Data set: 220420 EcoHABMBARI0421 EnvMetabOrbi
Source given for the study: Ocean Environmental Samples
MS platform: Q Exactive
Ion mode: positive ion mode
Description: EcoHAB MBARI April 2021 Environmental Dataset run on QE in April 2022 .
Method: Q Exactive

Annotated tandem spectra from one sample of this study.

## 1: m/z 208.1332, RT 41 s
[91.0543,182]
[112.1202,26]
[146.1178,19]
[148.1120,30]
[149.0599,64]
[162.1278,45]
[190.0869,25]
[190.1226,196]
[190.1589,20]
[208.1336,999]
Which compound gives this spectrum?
Ion formula C12H18NO2+; adduct and structure open. Confidence 0.97.
Fragment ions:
- 208.1336 = precursor
- 190.1226 = C12H16NO+
- 162.1278 = C11H16N+
- 149.0599 = C9H9O2+
- 148.1120 = C10H14N+
- 91.0543 = C7H7+

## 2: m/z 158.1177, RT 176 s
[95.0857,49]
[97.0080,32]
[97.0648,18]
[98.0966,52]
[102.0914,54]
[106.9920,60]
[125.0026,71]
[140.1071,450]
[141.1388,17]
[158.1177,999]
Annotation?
Ion C8H16NO2+, likely [M+H]+ of C8H15NO2; structure open. Confidence 0.86.
Fragment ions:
- 158.1177 = precursor
- 140.1071 = C8H14NO+
- 102.0914 = C5H12NO+
- 98.0966 = C6H12N+
- 97.0648 = C6H9O+
- 95.0857 = C7H11+

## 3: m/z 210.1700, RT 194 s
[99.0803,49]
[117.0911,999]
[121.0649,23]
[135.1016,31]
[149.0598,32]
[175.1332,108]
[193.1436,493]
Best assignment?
Ion C9H24NO4+, likely [M+NH4]+ of C9H20O4; structure open. Likely class: Organooxygen compounds. Confidence 0.99.
Fragment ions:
- 193.1436 = C9H21O4+
- 175.1332 = C9H19O3+
- 117.0911 = C6H13O2+
- 99.0803 = C6H11O+
Possible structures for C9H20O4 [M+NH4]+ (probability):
- 12% 1-[2-(2-hydroxypropoxy)propoxy]propan-2-ol, CC(O)COCC(C)OCC(C)O
- 8% 3-[3-(3-hydroxypropoxy)propoxy]propan-1-ol, OCCCOCCCOCCCO
- 80% other

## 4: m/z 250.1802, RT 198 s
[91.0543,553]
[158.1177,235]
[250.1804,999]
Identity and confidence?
Ion C15H24NO2+, likely [M]+ of C15H24NO2; structure open. Confidence 0.91.
Fragment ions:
- 250.1804 = precursor
- 158.1177 = C8H16NO2+
- 91.0543 = C7H7+
Possible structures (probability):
- 21% C[N+](C)(CCCCCC(=O)O)Cc1ccccc1 as [M]+ (in silico)
- 3% 8-(benzylamino)octanoic acid, O=C(O)CCCCCCCNCc1ccccc1 as [M+H]+
- 76% other

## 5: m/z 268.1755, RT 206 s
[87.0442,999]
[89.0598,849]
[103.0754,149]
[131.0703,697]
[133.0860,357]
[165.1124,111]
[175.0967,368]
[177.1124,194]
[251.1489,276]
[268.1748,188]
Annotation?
Ion C11H26NO6+, likely [M+NH4]+ of C11H22O6; structure open. Confidence 0.95.
Fragment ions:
- 268.1748 = precursor
- 251.1489 = C11H23O6+
- 177.1124 = C8H17O4+
- 175.0967 = C8H15O4+
- 165.1124 = C7H17O4+
- 133.0860 = C6H13O3+
- 131.0703 = C6H11O3+
- 103.0754 = C5H11O2+
- 89.0598 = C4H9O2+
- 87.0442 = C4H7O2+
Possible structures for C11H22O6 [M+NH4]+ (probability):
- 22% COCCOCCOCCOCCOCC=O
- 14% methyl 3-[2-[2-(2-methoxyethoxy)ethoxy]ethoxy]propanoate, COCCOCCOCCOCCC(=O)OC
- 64% other

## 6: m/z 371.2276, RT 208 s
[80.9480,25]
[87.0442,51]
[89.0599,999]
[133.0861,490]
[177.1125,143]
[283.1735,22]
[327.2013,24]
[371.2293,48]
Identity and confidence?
C16H34O9, seen as [M+H]+; assigned to Octaethylene glycol, OCCOCCOCCOCCOCCOCCOCCOCCO. Confidence 0.91.
Fragment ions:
- 371.2293 = precursor
- 177.1125 = C8H17O4+
- 133.0861 = C6H13O3+
- 89.0599 = C4H9O2+
- 87.0442 = C4H7O2+
Possible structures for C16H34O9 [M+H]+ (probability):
- 91% Octaethylene glycol, OCCOCCOCCOCCOCCOCCOCCOCCO
- 9% other

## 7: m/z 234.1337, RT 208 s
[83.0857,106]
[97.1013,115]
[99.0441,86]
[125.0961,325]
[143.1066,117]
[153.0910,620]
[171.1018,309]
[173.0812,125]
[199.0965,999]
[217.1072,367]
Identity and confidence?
Ion formula C10H20NO5+; adduct and structure open. Confidence 1.00.
Fragment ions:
- 217.1072 = C10H17O5+
- 199.0965 = C10H15O4+
- 173.0812 = C8H13O4+
- 171.1018 = C9H15O3+
- 153.0910 = C9H13O2+
- 143.1066 = C8H15O2+
- 125.0961 = C8H13O+
- 99.0441 = C5H7O2+
- 97.1013 = C7H13+
- 83.0857 = C6H11+

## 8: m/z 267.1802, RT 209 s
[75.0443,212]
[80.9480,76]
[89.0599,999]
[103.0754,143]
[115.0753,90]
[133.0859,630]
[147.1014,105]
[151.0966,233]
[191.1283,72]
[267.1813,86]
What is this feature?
Ion C12H27O6+, likely [M+H]+ of C12H26O6; structure open. Confidence 0.96.
Fragment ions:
- 267.1813 = precursor
- 191.1283 = C9H19O4+
- 151.0966 = C6H15O4+
- 147.1014 = C7H15O3+
- 133.0859 = C6H13O3+
- 115.0753 = C6H11O2+
- 103.0754 = C5H11O2+
- 89.0599 = C4H9O2+
- 75.0443 = C3H7O2+

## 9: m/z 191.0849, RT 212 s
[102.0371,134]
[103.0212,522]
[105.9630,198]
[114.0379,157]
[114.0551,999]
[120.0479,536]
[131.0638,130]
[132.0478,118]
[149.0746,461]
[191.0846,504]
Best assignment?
Ion formula C7H15N2O2S+; adduct and structure open. Confidence 1.00.
Fragment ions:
- 191.0846 = precursor
- 149.0746 = C5H13N2OS+
- 132.0478 = C5H10NOS+
- 131.0638 = C5H11N2S+
- 120.0479 = C4H10NOS+
- 114.0551 = C5H8NO2+
- 114.0379 = C5H8NS+
- 103.0212 = C4H7OS+
- 102.0371 = C4H8NS+

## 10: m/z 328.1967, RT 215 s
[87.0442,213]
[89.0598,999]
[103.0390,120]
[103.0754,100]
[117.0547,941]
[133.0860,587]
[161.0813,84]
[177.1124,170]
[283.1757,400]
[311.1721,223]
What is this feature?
Ion C13H30NO8+, likely [M+NH4]+ of C13H26O8; structure open. Confidence 0.97.
Fragment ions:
- 283.1757 = C12H27O7+
- 177.1124 = C8H17O4+
- 161.0813 = C7H13O4+
- 133.0860 = C6H13O3+
- 117.0547 = C5H9O3+
- 103.0754 = C5H11O2+
- 103.0390 = C4H7O3+
- 89.0598 = C4H9O2+
- 87.0442 = C4H7O2+
Possible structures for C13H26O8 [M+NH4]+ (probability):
- 45% O=COCCOCCOCCOCCOCCOCCO
- 11% COC(=O)COCCOCCOCCOCCOCCO
- 44% other

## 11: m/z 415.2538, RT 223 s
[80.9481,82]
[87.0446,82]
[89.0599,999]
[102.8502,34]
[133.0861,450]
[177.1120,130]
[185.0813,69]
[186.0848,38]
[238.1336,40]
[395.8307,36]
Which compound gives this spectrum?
C18H38O10, seen as [M+H]+; assigned to Nonaethylene glycol, OCCOCCOCCOCCOCCOCCOCCOCCOCCO. Confidence 0.90.
Fragment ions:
- 185.0813 = C9H13O4+
- 177.1120 = C8H17O4+
- 133.0861 = C6H13O3+
- 89.0599 = C4H9O2+
- 87.0446 = C4H7O2+
Possible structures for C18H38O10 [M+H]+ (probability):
- 90% Nonaethylene glycol, OCCOCCOCCOCCOCCOCCOCCOCCOCCO
- 10% other

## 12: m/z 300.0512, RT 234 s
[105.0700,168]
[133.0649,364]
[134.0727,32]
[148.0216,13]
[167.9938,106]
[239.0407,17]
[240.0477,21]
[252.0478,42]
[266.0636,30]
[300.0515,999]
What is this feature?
Ion C16H14NOS2+, likely [M+H]+ of C16H13NOS2; structure open. Confidence 0.87.
Fragment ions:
- 300.0515 = precursor
- 266.0636 = C16H12NOS+
- 252.0478 = C15H10NOS+
- 240.0477 = C14H10NOS+
- 167.9938 = C7H6NS2+
- 133.0649 = C9H9O+
- 105.0700 = C8H9+
